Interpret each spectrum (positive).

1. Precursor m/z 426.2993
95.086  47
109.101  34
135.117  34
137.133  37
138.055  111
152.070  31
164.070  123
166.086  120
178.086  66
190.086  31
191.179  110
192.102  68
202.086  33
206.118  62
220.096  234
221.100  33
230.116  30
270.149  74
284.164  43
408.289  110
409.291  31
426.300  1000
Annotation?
The ion is C27H40NO3+. Confidence 0.99. Elutes at 8.2 min.
Annotated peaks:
- 95.086 = C7H11+
- 109.101 = C8H13+
- 135.117 = C10H15+
- 137.133 = C10H17+
- 138.055 = C7H8NO2+
- 152.070 = C8H10NO2+
- 164.070 = C9H10NO2+
- 166.086 = C9H12NO2+
- 178.086 = C10H12NO2+
- 190.086 = C11H12NO2+
- 192.102 = C11H14NO2+
- 202.086 = C12H12NO2+
- 206.118 = C12H16NO2+
- 220.096 = C12H14NO3+
- 230.116 = C14H16NO2+
- 270.149 = C17H20NO2+
- 284.164 = C18H22NO2+
- 408.289 = C27H38NO2+ loss of H2O
- 426.300 = precursor

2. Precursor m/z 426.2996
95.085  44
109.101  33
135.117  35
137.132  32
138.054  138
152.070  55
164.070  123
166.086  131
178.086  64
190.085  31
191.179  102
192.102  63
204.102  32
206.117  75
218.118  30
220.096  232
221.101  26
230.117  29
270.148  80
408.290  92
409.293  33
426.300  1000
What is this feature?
The ion is C27H40NO3+. Confidence 0.99. Elutes at 8.2 min.
Annotated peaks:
- 95.085 = C7H11+
- 109.101 = C8H13+
- 135.117 = C10H15+
- 137.132 = C10H17+
- 138.054 = C7H8NO2+
- 152.070 = C8H10NO2+
- 164.070 = C9H10NO2+
- 166.086 = C9H12NO2+
- 178.086 = C10H12NO2+
- 190.085 = C11H12NO2+
- 192.102 = C11H14NO2+
- 204.102 = C12H14NO2+
- 206.117 = C12H16NO2+
- 218.118 = C13H16NO2+
- 220.096 = C12H14NO3+
- 230.117 = C14H16NO2+
- 270.148 = C17H20NO2+
- 408.290 = C27H38NO2+ loss of H2O
- 426.300 = precursor

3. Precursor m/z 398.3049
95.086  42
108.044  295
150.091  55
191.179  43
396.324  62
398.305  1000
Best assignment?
The ion is C26H40NO2+. Confidence 0.96. Elutes at 8.1 min.
Annotated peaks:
- 95.086 = C7H11+
- 108.044 = C6H6NO+
- 150.091 = C9H12NO+
- 398.305 = precursor
Chance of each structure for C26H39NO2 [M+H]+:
- CC(C)=CCCC(C)=CCCC(C)=CCC(O)C(C)=CCC12C=CC(C1)C(=O)N2 (in silico) 12%
- not listed 88%

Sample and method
Species: Hyrtios (sponge)
Material: frozen sponge tissue
Setting: Solomon Islands
Method: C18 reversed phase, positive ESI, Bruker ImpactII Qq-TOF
Extract: dichloromethane-methanol (1:1)
Title: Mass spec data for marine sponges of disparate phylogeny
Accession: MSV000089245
